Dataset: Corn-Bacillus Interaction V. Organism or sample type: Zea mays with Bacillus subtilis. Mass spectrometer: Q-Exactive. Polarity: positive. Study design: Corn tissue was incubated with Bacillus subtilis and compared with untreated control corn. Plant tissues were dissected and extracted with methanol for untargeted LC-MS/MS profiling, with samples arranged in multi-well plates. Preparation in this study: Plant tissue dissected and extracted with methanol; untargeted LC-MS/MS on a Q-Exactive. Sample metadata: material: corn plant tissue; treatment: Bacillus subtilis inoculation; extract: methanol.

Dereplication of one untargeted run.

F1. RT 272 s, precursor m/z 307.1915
main peaks (20-100%):
289.1789 [C18H25O3+]; 133.1010 [C10H13+]; 107.0855 [C8H11+]; 105.0698 [C8H9+]; 81.0700 [C6H9+]
other peaks (0-20%):
145.1010 [C11H13+]; 135.0823; 125.0960; 119.0871; 109.1013 [C8H13+]; 106.0747; 95.0857 [C7H11+]; 95.0493 [C6H7O+]; 79.0544 [C6H7+]
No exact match. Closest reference: 8-[3-oxo-2-[(E)-pent-2-enyl]cyclopenten-1-yl]octanoic acid, CCC=CCC1=C(CCCCCCCC(=O)O)CCC1=O ([M+H]+ 293.2111), shifted by +13.9793 (+O -H2). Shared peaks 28, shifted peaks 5. So [M+H]+ of C18H26O4. The formula is firmer than the structure.

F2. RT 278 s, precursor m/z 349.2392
main peaks (20-100%):
276.2035; 275.2002 [C18H27O2+]; 137.0596 [C8H9O2+]; 133.1010 [C10H13+]; 105.0699 [C8H9+]; 81.0700 [C6H9+]
other peaks (0-20%):
277.1833; 257.1902 [C18H25O+]; 147.1166 [C11H15+]; 145.1012 [C11H13+]; 119.0854 [C9H11+]; 107.0856 [C8H11+]; 95.0855 [C7H11+]; 90.9768
The ion is C21H33O4+. Estimated probability 1.00.
Structure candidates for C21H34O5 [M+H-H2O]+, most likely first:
CCC=CCC1C(=O)C=CC1CCCCCCCC(=O)OCC(O)CO: 0.38
not listed: 0.62

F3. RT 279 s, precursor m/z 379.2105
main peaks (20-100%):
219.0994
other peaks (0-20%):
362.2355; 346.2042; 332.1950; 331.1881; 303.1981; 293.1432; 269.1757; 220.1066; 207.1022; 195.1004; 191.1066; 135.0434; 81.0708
Unknown.

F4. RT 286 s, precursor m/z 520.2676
main peaks (20-100%):
336.2612; 335.2578 [C21H35O3+]; 81.0701 [C6H9+]
other peaks (0-20%):
184.0733 [C5H15NO4P+]; 135.1186; 121.1027; 109.1012 [C8H13+]; 107.0855 [C8H11+]; 105.0701 [C8H9+]; 95.0855 [C7H11+]; 93.0699 [C7H9+]; 91.0544 [C7H7+]; 88.0402 [C3H6NO2+]; 79.0545 [C6H7+]
The ion is C24H43NO9P+. Estimated probability 0.98.

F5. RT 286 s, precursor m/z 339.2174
main peaks (20-100%):
322.2104; 321.2060 [C19H29O4+]; 289.1798; 145.1013 [C11H13+]; 133.1013 [C10H13+]; 119.0854 [C9H11+]; 109.0649 [C7H9O+]; 107.0858 [C8H11+]; 105.0699 [C8H9+]; 97.0647 [C6H9O+]; 95.0856 [C7H11+]; 95.0491 [C6H7O+]; 93.0699 [C7H9+]; 81.0700 [C6H9+]
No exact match. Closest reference: FA 18:3;O2 ([M+H-H2O]+ 293.2111), shifted by +46.0055 (+CH2O2). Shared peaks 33, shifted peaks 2. That gives C19H31O5+. Treat the relationship as a lead only.

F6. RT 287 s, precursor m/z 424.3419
main peaks (20-100%):
424.3423 [precursor]; 392.3160 [C24H42NO3+]; 364.3211 [C23H42NO2+]; 310.2370 [C18H32NO3+]; 286.2373 [C16H32NO3+]; 269.2303; 268.2268 [C16H30NO2+]; 170.1540 [C10H20NO+]; 81.0700 [C6H9+]
other peaks (0-20%):
287.2404; 254.2113 [C15H28NO2+]; 140.1069 [C8H14NO+]; 107.0855 [C8H11+]; 86.0965 [C5H12N+]
The ion is C25H46NO4+. Estimated probability 0.95.

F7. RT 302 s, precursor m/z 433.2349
main peaks (20-100%):
336.2613; 335.2578 [C21H35O3+]; 261.2210 [C18H29O+]; 135.1168 [C10H15+]; 121.1012 [C9H13+]; 119.0856 [C9H11+]; 109.1012 [C8H13+]; 107.0855 [C8H11+]; 98.9842 [H4O4P+]; 95.0855 [C7H11+]; 93.0699 [C7H9+]; 81.0700 [C6H9+]
other peaks (0-20%):
243.2106 [C18H27+]; 149.1326 [C11H17+]
C21H38O7P+; most likely C21H37O7P as [M+H]+. No structure assigned. Likely class: Glycerophospholipids. Estimated probability 0.96.

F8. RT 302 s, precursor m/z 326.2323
main peaks (20-100%):
277.1794 [C17H25O3+]; 151.1117 [C10H15O+]; 137.0597 [C8H9O2+]; 133.1011 [C10H13+]; 109.1012 [C8H13+]; 107.0855 [C8H11+]; 93.0698 [C7H9+]; 81.0700 [C6H9+]
other peaks (0-20%):
291.1947 [C18H27O3+]; 169.1223 [C10H17O2+]; 134.1046; 113.0596 [C6H9O2+]; 105.0698 [C8H9+]; 91.0542 [C7H7+]
C18H32NO4+; most likely C18H28O4 as [M+NH4]+. No structure assigned. Estimated probability 0.95.
